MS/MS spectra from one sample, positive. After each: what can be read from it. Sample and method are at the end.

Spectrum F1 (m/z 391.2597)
- 60-100%: 391.259 [C22H35N2O4+ (precursor)]
- 5-25%: 189.102 [C11H13N2O+] / 193.097 [C10H13N2O2+] / 194.105 [C10H14N2O2+•] / 207.113 [C11H15N2O2+] / 263.175 [C15H23N2O2+] / 355.239 [C22H31N2O2+ (loss of 2 H2O)] / 373.249 [C22H33N2O3+ (loss of H2O)]
- 0-5%: 147.092 [C9H11N2+] / 148.100 [C9H12N2+•] / 149.024 [C8H5O3+] / 149.071 [C8H9N2O+] / 149.107 [C9H13N2+] / 150.115 / 161.107 [C10H13N2+] / 175.087 [C10H11N2O+] / 176.094 [C10H12N2O+•] / 203.119 [C12H15N2O+] / 203.154 [C13H19N2+] / 221.129 [C12H17N2O2+] / 235.144 [C13H19N2O2+] / 245.165 [C15H21N2O+] / 249.160 [C14H21N2O2+] / 277.191 [C16H25N2O2+] / 303.171 [C17H23N2O3+ (loss of C5H12O)] / 313.227 [C20H29N2O+ (loss of C2H6O3)] / 322.190 [C17H26N2O4+•] / 331.238 [C20H31N2O2+ (loss of C2H4O2)]
ID: Tentative composition C22H35N2O4+. It comes off at 9.2 min.

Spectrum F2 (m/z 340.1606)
- 60-100%: 85.029 [C4H5O2+] / 105.018 [C3H5O4+] / 127.039 [C6H7O3+]
- 25-60%: 87.008 [C3H3O3+] / 97.029 [C5H5O2+] / 145.050 [C6H9O4+]
- 5-25%: 81.034 [C5H5O+] / 81.070 [C6H9+] / 88.076 / 95.086 [C7H11+] / 98.060 / 99.044 [C5H7O2+] / 109.029 [C6H5O2+] / 159.029 [C6H7O5+] / 227.151 / 228.155 / 231.050 / 321.262 / 322.265
- 0-5%: 71.050 [C4H7O+] / 73.029 [C3H5O2+] / 93.070 [C7H9+] / 99.063 / 99.068 / 124.076 / 129.018 / 189.039 / 249.061
ID: Ion C13H26NO9+, likely [M+NH4]+ of C13H22O9; structure open. It comes off at 9.0 min.
Chance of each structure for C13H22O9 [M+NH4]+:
- CCCCOC1OC(COC(=O)CC(=O)O)C(O)C(O)C1O (in silico): 0.11
- CC(C)COC1OC(COC(=O)CC(=O)O)C(O)C(O)C1O (in silico): 0.03
- not listed: 0.86

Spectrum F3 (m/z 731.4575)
- 60-100%: 99.081 [C6H11O+] / 109.101 [C8H13+] / 273.221 [C19H29O+] / 401.342 [C27H45O2+]
- 25-60%: 81.070 [C6H9+] / 161.133 [C12H17+] / 383.331 [C27H43O+]
- 5-25%: 73.029 [C3H5O2+] / 85.029 [C4H5O2+] / 85.065 [C5H9O+] / 95.086 [C7H11+] / 97.028 [C5H5O2+] / 107.086 [C8H11+] / 121.101 [C9H13+] / 127.112 [C8H15O+] / 133.101 [C10H13+] / 135.117 [C10H15+] / 147.117 [C11H15+] / 149.133 [C11H17+] / 159.117 [C12H15+] / 187.149 [C14H19+] / 215.180 [C16H23+] / 241.195 [C18H25+] / 255.211 [C19H27+] / 257.227 [C19H29+] / 285.257 [C21H33+] / 419.352 [C27H47O3+] / 447.348 [C28H47O4+]
ID: Ion C38H67O13+, likely [M+H]+ of C38H66O13; structure open. It comes off at 8.7 min.

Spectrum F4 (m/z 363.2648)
- 60-100%: 363.265 [C21H35N2O3+ (precursor)]
- 5-25%: 122.084 [C7H10N2+•] / 179.118 [C10H15N2O+] / 235.181 [C14H23N2O+] / 345.255 [C21H33N2O2+ (loss of H2O)]
- 0-5%: 81.070 [C6H9+] / 96.068 / 107.061 [C6H7N2+] / 109.076 [C6H9N2+] / 119.086 [C9H11+] / 121.076 [C7H9N2+] / 123.092 [C7H11N2+] / 123.117 [C9H15+] / 135.092 [C8H11N2+] / 136.100 / 139.087 [C7H11N2O+] / 149.107 [C9H13N2+] / 165.103 [C9H13N2O+] / 166.111 [C9H14N2O+•] / 177.139 [C11H17N2+] / 191.155 [C12H19N2+] / 193.134 [C11H17N2O+] / 198.100 / 207.149 [C12H19N2O+] / 221.165 [C13H21N2O+] / 279.171 [C15H23N2O3+ (loss of C6H12)] / 293.186 [C16H25N2O3+ (loss of C5H10)] / 294.193
ID: Tentative composition C21H35N2O3+. It comes off at 9.1 min.

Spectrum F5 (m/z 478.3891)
- 60-100%: 273.221 [C19H29O+]
- 25-60%: 161.133 [C12H17+] / 255.211 [C19H27+] / 432.348 [C27H46NO3+ (loss of C2H6O)]
- 5-25%: 107.086 [C8H11+] / 147.117 [C11H15+] / 159.117 [C12H15+] / 188.165 [C10H22NO2+] / 317.066 / 460.379 [C29H50NO3+ (loss of H2O)] / 478.389 [C29H52NO4+ (precursor)]
- 0-5%: 81.070 / 84.081 / 85.029 / 93.070 / 95.086 [C7H11+] / 97.101 / 105.070 / 109.101 / 119.086 / 121.101 / 133.101 / 135.117 / 142.123 / 145.101 [C11H13+] / 163.112 / 173.133 [C13H17+] / 414.338
ID: Ion formula C29H52NO4+; adduct and structure open. It comes off at 8.5 min.

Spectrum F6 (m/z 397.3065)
- 60-100%: 351.265 [C20H35N2O3+ (loss of C2H6O)]
- 25-60%: 333.254 [C20H33N2O2+ (loss of C2H8O2)] / 397.309 [C22H41N2O4+ (precursor)]
- 5-25%: 79.055 [C6H7+] / 81.070 [C6H9+] / 84.081 [C5H10N+] / 93.070 [C7H9+] / 95.086 [C7H11+] / 105.070 [C8H9+] / 107.086 [C8H11+] / 109.076 [C6H9N2+] / 109.101 [C8H13+] / 121.101 [C9H13+] / 133.101 [C10H13+] / 135.092 [C8H11N2+] / 147.044 [C9H7O2+] / 159.117 [C12H15+] / 191.155 [C12H19N2+] / 249.160 / 251.176 [C14H23N2O2+] / 255.212 [C19H27+] / 315.243 [C20H31N2O+ (loss of C2H10O3)] / 379.297 [C22H39N2O3+ (loss of H2O)]
- 0-5%: 83.086 [C6H11+] / 91.054 [C7H7+] / 119.086 [C9H11+] / 253.196 [C19H25+] / 351.232
ID: Ion C22H41N2O4+, likely [M+H]+ of C22H40N2O4; structure open. It comes off at 9.1 min.

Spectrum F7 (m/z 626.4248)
- 60-100%: 255.211 [C19H27+]
- 25-60%: 161.133 [C12H17+] / 435.274 [C25H39O6+] / 594.401 [C33H56NO8+ (loss of CH4O)]
- 5-25%: 81.070 [C6H9+] / 85.029 [C4H5O2+] / 91.039 [C3H7O3+] / 95.085 [C7H11+] / 97.028 [C5H5O2+] / 105.070 [C8H9+] / 107.086 [C8H11+] / 119.086 [C9H11+] / 121.101 [C9H13+] / 133.101 [C10H13+] / 135.117 [C10H15+] / 145.101 [C11H13+] / 147.117 [C11H15+] / 159.117 [C12H15+] / 173.133 [C13H17+] / 174.149 [C9H20NO2+] / 273.221 [C19H29O+] / 608.416 [C34H58NO8+ (loss of H2O)] / 626.428 [C34H60NO9+ (precursor)]
- 0-5%: 73.029 [C3H5O2+] / 93.070 / 109.101 [C8H13+] / 127.039 [C6H7O3+] / 199.148
ID: Ion C34H60NO9+, likely [M+H]+ of C34H59NO9; structure open. It comes off at 8.4 min.

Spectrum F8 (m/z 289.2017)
- 60-100%: 289.202 [C16H25N4O+ (precursor)]
- 25-60%: 72.081 [C4H10N+] / 120.081 [C8H10N+] / 174.128 [C12H16N+] / 216.138 [C14H18NO+ (loss of C2H7N3)]
- 5-25%: 85.029 / 97.076 [C5H9N2+] / 105.070 [C8H9+] / 111.092 [C6H11N2+] / 129.102 [C6H13N2O+] / 146.097 [C10H12N+] / 147.081 [C10H11O+] / 162.092 [C10H12NO+] / 174.092 [C11H12NO+] / 176.107 [C11H14NO+] / 215.155 [C14H19N2+ (loss of C2H6N2O)] / 233.165 [C14H21N2O+ (loss of C2H4N2)] / 258.160 [C15H20N3O+ (loss of CH5N)] / 272.176 [C16H22N3O+ (loss of NH3)]
- 0-5%: 70.066 [C4H8N+] / 91.054 [C7H7+] / 97.029 / 103.054 [C8H7+] / 114.103 [C5H12N3+] / 117.070 [C9H9+] / 128.118 [C6H14N3+] / 134.097 [C9H12N+] / 158.096 [C11H12N+]
ID: Formula C16H24N4O ([M+H]+), rings plus double bonds: 7. No structure assigned. It comes off at 8.6 min.

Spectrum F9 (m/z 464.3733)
- 60-100%: 273.221 [C19H29O+]
- 25-60%: 161.133 [C12H17+] / 255.211 [C19H27+] / 432.348 [C27H46NO3+ (loss of CH4O)]
- 5-25%: 107.086 [C8H11+] / 145.101 [C11H13+] / 147.117 [C11H15+] / 159.117 [C12H15+] / 174.149 [C9H20NO2+] / 446.364 [C28H48NO3+ (loss of H2O)] / 464.374 [C28H50NO4+ (precursor)]
- 0-5%: 81.070 / 93.070 / 95.086 / 97.101 / 105.070 [C8H9+] / 109.101 / 119.086 / 121.101 / 133.101 / 135.117 / 142.123 / 149.133 / 163.112 / 173.133 [C13H17+] / 199.148 / 213.164 / 386.343
ID: Ion formula C28H50NO4+; adduct and structure open. It comes off at 8.4 min.

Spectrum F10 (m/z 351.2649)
- 60-100%: 333.254 [C20H33N2O2+ (loss of H2O)]
- 25-60%: 351.265 [C20H35N2O3+ (precursor)]
- 5-25%: 109.076 [C6H9N2+] / 315.243 [C20H31N2O+ (loss of 2 H2O)]
- 0-5%: 81.070 / 84.081 / 91.054 / 94.065 / 95.086 / 105.070 / 121.076 / 123.092 / 133.076 / 133.101 / 135.092 / 147.092 / 150.128 / 165.139 / 191.154 / 205.170 / 219.150 / 233.165 [C14H21N2O+] / 237.160 / 245.165 / 251.176 [C14H23N2O2+] / 263.175 [C15H23N2O2+ (loss of C5H12O)] / 287.183 / 319.097
ID: Ion formula C20H35N2O3+; adduct and structure open. It comes off at 8.9 min.

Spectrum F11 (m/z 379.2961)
- 60-100%: 379.297 [C22H39N2O3+ (precursor)]
- 25-60%: 347.270 [C21H35N2O2+ (loss of CH4O)]
- 5-25%: 109.076 [C6H9N2+] / 123.092 [C7H11N2+] / 329.259 [C21H33N2O+ (loss of CH6O2)] / 333.253 [C20H33N2O2+ (loss of C2H6O)]
- 0-5%: 81.070 [C6H9+] / 91.054 / 93.070 / 95.086 / 105.070 / 107.086 / 110.084 / 124.100 / 137.107 / 149.108 / 151.123 / 153.102 [C8H13N2O+] / 163.123 / 221.165 / 233.166 / 237.161 / 251.176 [C14H23N2O2+] / 265.191 [C15H25N2O2+] / 277.192 / 281.187 / 315.243 [C20H31N2O+ (loss of C2H8O2)] / 361.288
ID: Tentative composition C22H39N2O3+. It comes off at 9.2 min.

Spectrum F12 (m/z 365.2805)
- 60-100%: 365.281 [C21H37N2O3+ (precursor)]
- 5-25%: 139.087 [C7H11N2O+] / 267.170 [C14H23N2O3+ (loss of C7H14)] / 315.243 [C20H31N2O+ (loss of CH6O2)] / 333.254 [C20H33N2O2+ (loss of CH4O)]
- 0-5%: 81.070 [C6H9+] / 91.054 [C7H7+] / 95.060 [C5H7N2+] / 95.086 [C7H11+] / 96.068 / 109.076 [C6H9N2+] / 109.101 / 110.084 / 111.092 [C6H11N2+] / 119.086 / 121.076 [C7H9N2+] / 123.092 / 140.095 / 167.119 [C9H15N2O+] / 207.150 [C12H19N2O+] / 219.150 / 237.160 [C13H21N2O2+] / 249.160 [C14H21N2O2+] / 255.171 / 263.175 / 273.185 / 303.243 [C19H31N2O+ (loss of C2H6O2)] / 347.270 [C21H35N2O2+ (loss of H2O)]
ID: Ion formula C21H37N2O3+; adduct and structure open. It comes off at 9.1 min.

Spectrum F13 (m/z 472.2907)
- 60-100%: 436.270 [C24H38NO6+ (loss of 2 H2O)] / 454.280 [C24H40NO7+ (loss of H2O)]
- 5-25%: 79.055 [C6H7+] / 81.034 [C5H5O+] / 81.070 [C6H9+] / 85.029 [C4H5O2+] / 87.032 / 91.054 [C7H7+] / 93.070 [C7H9+] / 95.049 [C6H7O+] / 95.086 [C7H11+] / 97.028 [C5H5O2+] / 97.101 [C7H13+] / 105.070 [C8H9+] / 107.086 [C8H11+] / 109.102 [C8H13+] / 119.086 [C9H11+] / 125.096 [C8H13O+] / 161.069 / 248.165 [C15H22NO2+] / 310.237 [C18H32NO3+] / 388.249 [C23H34NO4+ (loss of CH8O4)] / 418.259 [C24H36NO5+ (loss of 3 H2O)] / 472.290 [C24H42NO8+ (precursor)]
- 0-5%: 83.086 [C6H11+] / 131.086 [C10H11+] / 144.066 [C6H10NO3+] / 328.175 [C16H26NO6+]
ID: Ion formula C24H42NO8+; adduct and structure open. It comes off at 8.7 min.

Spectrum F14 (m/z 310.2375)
- 60-100%: 310.237 [C18H32NO3+ (precursor)]
- 25-60%: 275.201 [C18H27O2+ (loss of H2O + NH3)]
- 5-25%: 79.054 [C6H7+] / 81.070 [C6H9+] / 83.086 [C6H11+] / 91.054 [C7H7+] / 93.070 [C7H9+] / 95.049 [C6H7O+] / 95.086 [C7H11+] / 97.101 [C7H13+] / 105.070 [C8H9+] / 107.086 [C8H11+] / 109.101 [C8H13+] / 119.086 [C9H11+] / 121.101 [C9H13+] / 125.096 [C8H13O+] / 131.086 [C10H11+] / 133.101 [C10H13+] / 145.101 [C11H13+] / 147.117 [C11H15+] / 149.096 [C10H13O+] / 154.123 / 163.112 [C11H15O+] / 182.118 / 222.149 / 223.133 / 292.227 [C18H30NO2+ (loss of H2O)]
- 0-5%: 189.112
ID: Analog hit: FA 18:2;O3 | [M+H-H2O]+ | delta -0.9840 | +HN -O. That gives C18H32NO3+. The link is tentative. It comes off at 8.9 min.

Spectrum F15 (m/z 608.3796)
- 60-100%: 608.380 [C33H54NO9+ (precursor)]
- 25-60%: 84.081 [C5H10N+] / 176.107 [C11H14NO+]
- 5-25%: 70.066 [C4H8N+] / 85.029 [C4H5O2+] / 91.039 [C3H7O3+] / 97.029 [C5H5O2+] / 114.092 [C6H12NO+] / 130.086 [C6H12NO2+] / 147.117 [C11H15+] / 152.107 [C9H14NO+] / 161.133 [C12H17+] / 215.180 [C16H23+] / 255.211 [C19H27+] / 590.369 [C33H52NO8+ (loss of H2O)]
- 0-5%: 73.029 [C3H5O2+] / 86.097 [C5H12N+] / 95.086 [C7H11+] / 100.076 [C5H10NO+] / 105.070 [C8H9+] / 107.086 [C8H11+] / 127.039 [C6H7O3+] / 128.107 [C7H14NO+] / 133.101 [C10H13+] / 145.050 [C6H9O4+] / 145.101 [C11H13+] / 164.107 [C10H14NO+] / 241.195 [C18H25+]
ID: Ion formula C33H54NO9+; adduct and structure open. It comes off at 8.3 min.

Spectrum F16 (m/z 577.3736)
- 60-100%: 577.375 [C33H53O8+ (precursor)]
- 25-60%: 215.180 [C16H23+]
- 5-25%: 81.070 [C6H9+] / 85.029 [C4H5O2+] / 91.039 [C3H7O3+] / 93.070 [C7H9+] / 95.086 [C7H11+] / 97.029 [C5H5O2+] / 105.070 [C8H9+] / 107.086 [C8H11+] / 109.101 [C8H13+] / 119.086 [C9H11+] / 121.101 [C9H13+] / 125.096 [C8H13O+] / 133.101 [C10H13+] / 139.112 [C9H15O+] / 145.101 [C11H13+] / 159.117 [C12H15+] / 163.112 [C11H15O+] / 213.164 [C16H21+] / 253.195 [C19H25+]
- 0-5%: 111.044 [C6H7O2+] / 131.086 [C10H11+] / 147.117 [C11H15+] / 167.107 [C10H15O2+] / 173.133 [C13H17+] / 181.122 [C11H17O2+] / 559.365 [C33H51O7+ (loss of H2O)]
ID: Tentative composition C33H53O8+. This ion alone may not settle the call. It comes off at 9.3 min.

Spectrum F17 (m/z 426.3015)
- 60-100%: 426.301 [C27H40NO3+ (precursor)]
- 5-25%: 70.066 [C4H8N+] / 93.070 [C7H9+] / 95.086 [C7H11+] / 107.086 [C8H11+] / 121.065 [C8H9O+] / 133.101 [C10H13+] / 147.081 [C10H11O+] / 147.117 [C11H15+] / 171.081 [C12H11O+] / 173.096 [C12H13O+] / 267.175 [C19H23O+] / 408.292
- 0-5%: 81.070 [C6H9+] / 84.081 [C5H10N+] / 105.070 [C8H9+] / 109.101 [C8H13+] / 116.071 [C5H10NO2+] / 119.086 [C9H11+] / 121.101 [C9H13+] / 135.081 [C9H11O+] / 135.117 [C10H15+] / 145.101 [C11H13+] / 159.117 [C12H15+] / 161.096 [C11H13O+] / 163.039 [C9H7O3+] / 380.258 [C25H34NO2+ (loss of C2H6O)] / 408.110
ID: Ion formula C27H40NO3+; adduct and structure open. It comes off at 8.9 min.

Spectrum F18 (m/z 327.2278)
- 60-100%: 327.228 [C17H31N2O4+ (precursor)]
- 5-25%: 263.175 [C15H23N2O2+ (loss of C2H8O2)] / 281.186 [C15H25N2O3+ (loss of C2H6O)] / 299.196 [C15H27N2O4+ (loss of C2H4)]
- 0-5%: 85.029 / 107.061 / 108.068 / 121.076 / 191.155 [C12H19N2+] / 219.150 / 235.181 [C14H23N2O+ (loss of C3H8O3)] / 237.160 [C13H21N2O2+ (loss of C4H10O2)] / 253.191 / 283.202 / 309.217 [C17H29N2O3+ (loss of H2O)]
ID: Tentative composition C17H31N2O4+. It comes off at 8.3 min.

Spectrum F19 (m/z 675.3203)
- 60-100%: 72.081 [C4H10N+]
- 25-60%: 159.113 [C7H15N2O2+] / 282.145 [C13H20N3O4+] / 300.155 [C13H22N3O5+] / 429.199
- 5-25%: 102.055 [C4H8NO2+] / 148.061 [C5H10NO4+] / 183.077 [C8H11N2O3+] / 183.113 [C9H15N2O2+] / 187.108 [C8H15N2O3+] / 201.087 [C8H13N2O4+] / 201.124 [C9H17N2O3+] / 229.118 [C10H17N2O4+] / 247.129 / 254.150 [C12H20N3O3+] / 272.161 [C12H22N3O4+] / 316.151 [C13H22N3O6+]
- 0-5%: 70.066 / 84.045 [C4H6NO+] / 86.060 / 114.055 [C5H8NO2+] / 130.050 / 141.066 / 141.102 / 211.108 / 358.162 / 411.188 / 528.271
ID: Ion C28H47N6O13+, likely [M+H]+ of C28H46N6O13; structure open. It comes off at 8.8 min.
Chance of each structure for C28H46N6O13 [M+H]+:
- CC(=O)NC(C)C(=O)NC(CO)C(=O)NC(C(=O)NC(CCC(=O)O)C(=O)NC(C(=O)NC(CCC(=O)O)C(=O)O)C(C)C)C(C)C (in silico): 0.15
- not listed: 0.85

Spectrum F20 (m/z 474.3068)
- 60-100%: 438.286 [C24H40NO6+ (loss of 2 H2O)] / 456.296 [C24H42NO7+ (loss of H2O)]
- 25-60%: 250.180 [C15H24NO2+]
- 5-25%: 79.054 [C6H7+] / 81.034 [C5H5O+] / 81.070 [C6H9+] / 85.029 [C4H5O2+] / 87.032 / 93.070 [C7H9+] / 95.086 [C7H11+] / 97.029 [C5H5O2+] / 97.101 [C7H13+] / 107.086 [C8H11+] / 109.101 [C8H13+] / 125.096 [C8H13O+] / 161.069 / 268.191 [C15H26NO3+] / 294.242 [C18H32NO2+] / 312.253 [C18H34NO3+] / 390.265 [C23H36NO4+ (loss of CH8O4)] / 420.276 [C24H38NO5+ (loss of 3 H2O)] / 474.310 [C24H44NO8+ (precursor)]
- 0-5%: 96.045 [C5H6NO+] / 119.086 [C9H11+] / 127.039 / 182.118 [C10H16NO2+] / 232.170 [C15H22NO+] / 277.216 [C18H29O2+]
ID: Ion formula C24H44NO8+; adduct and structure open. It comes off at 8.9 min.

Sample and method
Sample origin: Solanum lycopersicum
Mass spectrometer: Q Exactive
This injection: extract: methanol-water (1:1); method: Scherzo column, positive ESI, Q Exactive; material: Seedling; time: 1 days post planting
Data set: Tomato Endophyte Positive Mode
Keywords: Tomato, Endophyte
